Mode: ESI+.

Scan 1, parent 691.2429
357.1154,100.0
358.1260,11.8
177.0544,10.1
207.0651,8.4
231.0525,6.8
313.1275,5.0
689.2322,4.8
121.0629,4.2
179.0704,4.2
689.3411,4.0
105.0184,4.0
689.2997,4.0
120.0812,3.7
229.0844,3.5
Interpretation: C28H44NaO18+; most likely C14H22O9 as [2M+Na]+. No structure assigned. Another ion of the same compound would help confirm this. Confidence 0.92. tR 2.0 min.
Peak assignments: 121.0629: C6H10NaO+ | 177.0544: C10H9O3+ | 179.0704: C10H11O3+ | 207.0651: C11H11O4+ | 313.1275: C15H21O7+ | 357.1154: C14H22NaO9+ | 358.1260: C16H22O9+•

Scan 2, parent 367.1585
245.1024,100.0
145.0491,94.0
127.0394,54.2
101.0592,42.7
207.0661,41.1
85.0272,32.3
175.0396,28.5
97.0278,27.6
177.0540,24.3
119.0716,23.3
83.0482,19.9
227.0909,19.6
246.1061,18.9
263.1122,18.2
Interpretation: C15H27O10+; most likely C15H26O10 as [M+H]+. No structure assigned. Likely class: Saccharolipids. Confidence 0.93. tR 1.7 min.
Peak assignments: 83.0482: C5H7O+ | 97.0278: C5H5O2+ | 101.0592: C5H9O2+ | 127.0394: C6H7O3+ | 145.0491: C6H9O4+ | 175.0396: C10H7O3+ | 177.0540: C10H9O3+ | 245.1024: C11H17O6+ | 263.1122: C11H19O7+

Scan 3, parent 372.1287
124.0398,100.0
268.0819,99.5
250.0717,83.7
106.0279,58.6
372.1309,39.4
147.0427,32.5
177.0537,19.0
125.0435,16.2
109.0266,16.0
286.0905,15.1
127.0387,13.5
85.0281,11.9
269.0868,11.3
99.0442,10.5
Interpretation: C16H22NO9+; most likely C16H21NO9 as [M+H]+. No structure assigned. Confidence 0.97. tR 1.6 min.
Chance of each structure for C16H21NO9 [M+H]+: CC(C)(OC1OC(COC(=O)c2cccnc2)C(O)C(O)C1O)C(=O)O (in silico), p=13% | not listed, p=87%
Peak assignments: 85.0281: C4H5O2+ | 99.0442: C5H7O2+ | 106.0279: C6H4NO+ | 124.0398: C6H6NO2+ | 127.0387: C6H7O3+ | 177.0537: C10H9O3+ | 250.0717: C12H12NO5+ | 268.0819: C12H14NO6+ | 286.0905: C12H16NO7+ | 372.1309: C16H22NO9+ precursor

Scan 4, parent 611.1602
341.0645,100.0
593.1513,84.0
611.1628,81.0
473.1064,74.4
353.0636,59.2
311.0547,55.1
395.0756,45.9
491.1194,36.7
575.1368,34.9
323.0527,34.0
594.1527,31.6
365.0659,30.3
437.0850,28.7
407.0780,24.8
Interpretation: Level 3: C27H30O16 | [M+H]+ | Luteolin 6-C-glucoside 8-C-arabinoside or isomer | O=c1cc(-c2ccc(O)c(O)c2)oc2c(C3OC(CO)C(O)C(O)C3O)c(O)c(C3OC(CO)C(O)C(O)C3O)c(O)c12. Compound class: Flavonoids. tR 1.7 min.
Peak assignments: 341.0645: C18H13O7+ | 353.0636: C19H13O7+ | 473.1064: C23H21O11+ | 491.1194: C23H23O12+ | 611.1628: C27H31O16+ precursor

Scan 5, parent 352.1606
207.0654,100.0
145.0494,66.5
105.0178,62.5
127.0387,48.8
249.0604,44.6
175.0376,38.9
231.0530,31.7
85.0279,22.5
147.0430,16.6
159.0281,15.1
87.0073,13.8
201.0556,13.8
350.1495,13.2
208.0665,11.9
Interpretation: C14H26NO9+; most likely C14H22O9 as [M+NH4]+. No structure assigned. Confidence 0.90. tR 2.0 min.
Chance of each structure for C14H22O9 [M+NH4]+: CC(C)=CCOC1OC(COC(=O)CC(=O)O)C(O)C(O)C1O (in silico), p=8% | C=CC(C)(C)OC1OC(COC(=O)CC(=O)O)C(O)C(O)C1O (in silico), p=3% | not listed, p=89%
Peak assignments: 85.0279: C4H5O2+ | 87.0073: C3H3O3+ | 105.0178: C3H5O4+ | 127.0387: C6H7O3+ | 145.0494: C6H9O4+ | 147.0430: C9H7O2+ | 159.0281: C6H7O5+ | 207.0654: C11H11O4+ | 249.0604: C9H13O8+

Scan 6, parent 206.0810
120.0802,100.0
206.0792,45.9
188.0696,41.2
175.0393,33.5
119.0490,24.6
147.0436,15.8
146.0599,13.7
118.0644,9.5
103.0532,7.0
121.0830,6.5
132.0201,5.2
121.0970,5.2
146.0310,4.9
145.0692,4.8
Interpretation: Composition C11H12NO3+; not identified further. May be an in-source fragment. Confidence 1.00. tR 1.9 min.
Peak assignments: 103.0532: C8H7+ | 118.0644: C8H8N+ | 119.0490: C8H7O+ | 120.0802: C8H10N+ | 146.0599: C9H8NO+ | 147.0436: C9H7O2+ | 175.0393: C10H7O3+ | 188.0696: C11H10NO2+ | 206.0792: C11H12NO3+ precursor

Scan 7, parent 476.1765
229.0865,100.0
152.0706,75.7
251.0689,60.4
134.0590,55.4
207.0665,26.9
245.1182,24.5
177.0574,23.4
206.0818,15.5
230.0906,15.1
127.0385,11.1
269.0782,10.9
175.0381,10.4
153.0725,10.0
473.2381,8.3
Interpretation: C20H30NO12+; most likely C20H29NO12 as [M+H]+. No structure assigned. Confidence 0.91. tR 1.9 min.
Chance of each structure for C20H29NO12 [M+H]+: NC(=O)C(OC1OC(COC2OC(CO)C(O)C(O)C2O)C(O)C(O)C1O)c1ccccc1, p=13% | CNc1ccccc1C(=O)OC1OC(COC2OC(CO)C(O)C(O)C2O)C(O)C(O)C1O (in silico), p=6% | not listed, p=81%
Peak assignments: 127.0385: C6H7O3+ | 134.0590: C8H8NO+ | 152.0706: C8H10NO2+ | 175.0381: C10H7O3+ | 177.0574: C13H7N+• | 206.0818: C11H12NO3+ | 207.0665: C14H9NO+• | 229.0865: C14H13O3+ | 251.0689: C16H11O3+

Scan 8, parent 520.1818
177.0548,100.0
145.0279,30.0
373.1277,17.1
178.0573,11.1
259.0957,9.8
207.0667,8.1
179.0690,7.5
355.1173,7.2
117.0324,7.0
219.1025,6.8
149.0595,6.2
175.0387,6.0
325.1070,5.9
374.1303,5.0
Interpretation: Composition C25H30NO11+; not identified further. Confidence 0.97. tR 2.2 min.
Peak assignments: 117.0324: C8H5O+ | 145.0279: C9H5O2+ | 149.0595: C9H9O2+ | 175.0387: C10H7O3+ | 177.0548: C10H9O3+ | 179.0690: C10H11O3+ | 259.0957: C15H15O4+ | 325.1070: C19H17O5+ | 355.1173: C20H19O6+ | 373.1277: C20H21O7+

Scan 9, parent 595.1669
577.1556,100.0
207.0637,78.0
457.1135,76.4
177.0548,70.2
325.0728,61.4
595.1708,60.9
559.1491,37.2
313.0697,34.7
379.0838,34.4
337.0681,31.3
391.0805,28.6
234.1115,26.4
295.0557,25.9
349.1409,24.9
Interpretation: Ion C26H24FN8O8+; neutral C26H23FN8O8, RDBE 19; structure open. tR 2.1 min.
Peak assignments: 559.1491: C26H20FN8O6+ | 577.1556: C26H22FN8O7+ | 595.1708: C26H24FN8O8+ precursor

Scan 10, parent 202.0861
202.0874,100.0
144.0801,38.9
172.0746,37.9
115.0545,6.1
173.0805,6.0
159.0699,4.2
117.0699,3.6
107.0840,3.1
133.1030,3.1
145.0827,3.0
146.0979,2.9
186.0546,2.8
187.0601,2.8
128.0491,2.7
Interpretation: Composition C12H12NO2+; not identified further. Confidence 0.99. tR 1.9 min.
Peak assignments: 115.0545: C9H7+ | 117.0699: C9H9+ | 128.0491: C9H6N+ | 144.0801: C10H10N+ | 172.0746: C11H10NO+ | 186.0546: C11H8NO2+ | 202.0874: C12H12NO2+ precursor

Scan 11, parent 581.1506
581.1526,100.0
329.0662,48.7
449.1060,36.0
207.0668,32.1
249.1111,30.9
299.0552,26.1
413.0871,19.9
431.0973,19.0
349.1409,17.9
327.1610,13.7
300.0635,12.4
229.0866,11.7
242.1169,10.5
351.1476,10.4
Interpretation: Composition C26H29O15+; not identified further. Confidence 1.00. tR 2.1 min.
Peak assignments: 229.0866: C14H13O3+ | 249.1111: C14H17O4+ | 299.0552: C16H11O6+ | 300.0635: C16H12O6+• | 329.0662: C17H13O7+ | 413.0871: C21H17O9+ | 431.0973: C21H19O10+ | 449.1060: C21H21O11+ | 581.1526: C26H29O15+ precursor

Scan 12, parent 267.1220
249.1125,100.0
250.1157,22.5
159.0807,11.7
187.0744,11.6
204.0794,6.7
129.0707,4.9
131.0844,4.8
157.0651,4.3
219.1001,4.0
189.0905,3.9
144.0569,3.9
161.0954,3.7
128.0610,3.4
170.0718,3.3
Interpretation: C14H19O5+; most likely C14H18O5 as [M+H]+. No structure assigned. Confidence 0.97. tR 2.2 min.
Peak assignments: 131.0844: C10H11+ | 157.0651: C11H9O+ | 159.0807: C11H11O+ | 187.0744: C12H11O2+ | 219.1001: C13H15O3+ | 249.1125: C14H17O4+

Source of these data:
Sample origin: Citrus sinensis
Acquired on: maXis 4G
Study design: Leaf tissue of sweet orange trees from orchards was profiled by untargeted metabolomics. Trees include huanglongbing (greening) affected trees and survivor trees with modest decline.
Preparation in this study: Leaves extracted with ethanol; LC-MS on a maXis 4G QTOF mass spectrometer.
Extract: ethanol
Material: leaf
Method: maXis 4G LC-MS
Dataset: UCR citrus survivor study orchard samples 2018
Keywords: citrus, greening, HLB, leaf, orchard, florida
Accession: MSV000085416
